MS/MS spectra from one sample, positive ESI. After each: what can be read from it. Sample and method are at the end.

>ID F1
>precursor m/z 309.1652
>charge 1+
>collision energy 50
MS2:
'59.0492','93'
'81.0335','70' (C5H5O+)
'82.0651','159' (C5H8N+)
'84.0807','999' (C5H10N+)
'93.1067','64'
'96.0437','63' (C5H6NO+)
'110.0601','84' (C6H8NO+ (loss of C6H17NO6))
'128.0709','288' (C6H10NO2+ (loss of C6H15NO5))
'130.0867','229' (C6H12NO2+ (loss of C6H13NO5))
'225.1225','267' (C11H17N2O3+ (loss of CH8O4))
'273.1443','120' (C12H21N2O5+ (loss of 2 H2O))
'276.2799','54'
'291.1586','74'
END
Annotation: C12H24N2O7, [M+H]+: fructosyl-lysine or an isomer (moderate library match). N(CCCCC(N)C(=O)O)CC(=O)C(O)C(O)C(O)CO. Compound class: Carboxylic acids and derivatives. tR 874 s.

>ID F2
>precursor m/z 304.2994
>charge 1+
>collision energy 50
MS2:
'57.0352','27'
'58.0651','354' (C3H8N+)
'79.9019','33'
'91.0541','999' (C7H7+)
'176.1252','30'
'212.2366','254' (C14H30N+ (loss of C7H8))
'304.2998','506' (precursor)
END
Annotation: The ion is C21H38N+. Likely class: Benzene and substituted derivatives. (p = 1.00). tR 875 s.

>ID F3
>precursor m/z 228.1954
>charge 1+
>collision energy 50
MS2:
'67.0543','555' (C5H7+ (loss of C8H19NO2))
'81.0699','332' (C6H9+ (loss of C7H17NO2))
'95.0855','999' (C7H11+ (loss of C6H15NO2))
'109.1018','472' (C8H13+ (loss of C5H13NO2))
'153.9461','302'
END
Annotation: The ion is C13H26NO2+. (p = 0.99). tR 874 s.

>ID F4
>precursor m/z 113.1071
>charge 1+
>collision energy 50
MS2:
'44.0493','64' (C2H6N+ (loss of C4H7N))
'46.0575','32'
'56.0493','46' (C3H6N+ (loss of C3H7N))
'66.0240','27'
'70.0651','226' (C4H8N+ (loss of C2H5N))
'70.0943','29'
'96.0808','171' (C6H10N+ (loss of NH3))
'113.1072','999' (precursor)
END
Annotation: The ion is C6H13N2+. (p = 1.00). tR 873 s.
Chance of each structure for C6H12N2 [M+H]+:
  0.06 2,4,5-trimethyl-2,3-dihydro-1H-imidazole, CC1=C(C)NC(C)N1
  0.06 5,6-dimethyl-1,2,3,6-tetrahydropyrazine, CC1=NCCNC1C
  0.06 1,2,3,6,7,8-hexahydro-1,4-diazocine, C1=NCCNCCC1
  0.03 1-[(2R)-pyrrolidin-2-yl]ethanimine, CC(=N)C1CCCN1
  0.79 other

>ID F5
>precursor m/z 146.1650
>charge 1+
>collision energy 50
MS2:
'58.0650','71' (C3H8N+ (loss of C4H12N2))
'72.0807','999' (C4H10N+ (loss of C3H10N2))
'75.0918','51' (C3H11N2+ (loss of C4H9N))
'84.0807','78'
'112.1119','164'
'129.1391','62' (C7H17N2+ (loss of NH3))
'146.1655','82' (precursor)
END
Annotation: [M+H]+ of spermidine (C7H19N3); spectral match. NCCCCNCCCN. Class: Organonitrogen compounds. tR 872 s.

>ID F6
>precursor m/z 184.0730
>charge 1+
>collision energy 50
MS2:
'45.0334','70' (C2H5O+ (loss of C3H10NO3P))
'60.0807','217' (C3H10N+ (loss of C2H5O4P))
'71.0730','76'
'72.0807','21'
'86.0963','835' (C5H12N+ (loss of H3PO4))
'98.9843','160' (H4O4P+ (loss of C5H11N))
'104.1071','44' (C5H14NO+ (loss of HPO3))
'113.1073','19'
'124.9997','745' (C2H6O4P+ (loss of C3H9N))
'139.1240','19'
'166.0251','21'
'184.0732','999' (precursor)
END
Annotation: The ion is C5H15NO4P+. (p = 1.00). tR 872 s.

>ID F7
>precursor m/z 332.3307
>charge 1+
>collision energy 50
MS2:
'58.0651','390' (C3H8N+)
'91.0542','999' (C7H7+)
'240.2690','232' (C16H34N+ (loss of C7H8))
'332.3311','794' (precursor)
END
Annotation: [M]+ of C23H42N: Benzyl-dimethyl-tetradecylammonium, CCCCCCCCCCCCCC[N+](C)(C)Cc1ccccc1, or an isomer much like it. Likely class: Benzene and substituted derivatives. (p = 0.96). tR 876 s.
Chance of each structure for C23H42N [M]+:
  0.96 Benzyl-dimethyl-tetradecylammonium, CCCCCCCCCCCCCC[N+](C)(C)Cc1ccccc1
  0.04 other

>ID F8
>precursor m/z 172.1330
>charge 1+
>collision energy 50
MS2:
'50.9781','455'
'67.0543','999' (C5H7+ (loss of C4H11NO2))
'81.0697','396' (C6H9+ (loss of C3H9NO2))
'109.1011','582' (C8H13+ (loss of CH5NO2))
END
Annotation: The ion is C9H18NO2+. (p = 1.00). tR 872 s.

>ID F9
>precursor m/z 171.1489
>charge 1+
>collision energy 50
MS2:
'46.0651','999' (C2H8N+ (loss of C7H11NO))
'55.0542','381' (C4H7+ (loss of C5H12N2O))
'72.0443','652' (C3H6NO+ (loss of C6H13N))
'89.0712','419' (C3H9N2O+ (loss of C6H10))
'90.1275','172'
'171.1502','405' (precursor)
END
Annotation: Likely formula C9H18N2O ([M+H]+, ion C9H19N2O+). Likely class: Organic carbonic acids and derivatives. (p = 0.99). tR 871 s.
Chance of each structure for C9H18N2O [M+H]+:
  0.31 3-Cyclohexyl-1,1-dimethylurea, CN(C)C(=O)NC1CCCCC1
  0.69 other

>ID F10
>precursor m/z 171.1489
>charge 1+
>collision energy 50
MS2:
'46.0651','924' (C2H8N+ (loss of C7H11NO))
'55.0542','443' (C4H7+ (loss of C5H12N2O))
'72.0446','999' (C3H6NO+ (loss of C6H13N))
'83.0856','346' (C6H11+ (loss of C3H8N2O))
'89.0711','795' (C3H9N2O+ (loss of C6H10))
'128.0246','247'
'171.1495','534' (precursor)
END
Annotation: 3-Cyclohexyl-1,1-dimethylurea, CN(C)C(=O)NC1CCCCC1; C9H18N2O, [M+H]+. No standard was run. Likely class: Organic carbonic acids and derivatives. (p = 0.92). tR 876 s.
Chance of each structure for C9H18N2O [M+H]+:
  0.92 3-Cyclohexyl-1,1-dimethylurea, CN(C)C(=O)NC1CCCCC1
  0.08 other

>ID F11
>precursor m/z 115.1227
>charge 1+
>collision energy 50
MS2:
'44.0494','79' (C2H6N+ (loss of C4H9N))
'55.0543','237' (C4H7+ (loss of C2H8N2))
'70.0651','392' (C4H8N+ (loss of C2H7N))
'72.0807','999' (C4H10N+ (loss of C2H5N))
'87.0915','77' (C4H11N2+ (loss of C2H4))
END
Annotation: Likely formula C6H14N2 ([M+H]+, ion C6H15N2+). (p = 0.74). tR 876 s.
Chance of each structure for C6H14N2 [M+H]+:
  0.05 2,4,5-trimethylimidazolidine, CC1NC(C)C(C)N1
  0.04 2-methyl-1,3-diazepane, CC1NCCCCN1
  0.04 N'-ethenylbutane-1,4-diamine, C=CNCCCCN
  0.03 2-(aziridin-1-yl)-2-methylpropan-1-amine, CC(C)(CN)N1CC1
  0.84 other

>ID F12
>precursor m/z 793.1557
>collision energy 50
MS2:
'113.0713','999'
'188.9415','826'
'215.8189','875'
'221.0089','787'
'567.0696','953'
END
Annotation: Unknown. tR 875 s.

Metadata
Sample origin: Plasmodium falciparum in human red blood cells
Mass spectrometer: Thermo Orbitrap Exploris 240
Health: infected
Time: 12 h
Dose: 41 µM
Strain: PfD7-GFP
Material: red blood cells
This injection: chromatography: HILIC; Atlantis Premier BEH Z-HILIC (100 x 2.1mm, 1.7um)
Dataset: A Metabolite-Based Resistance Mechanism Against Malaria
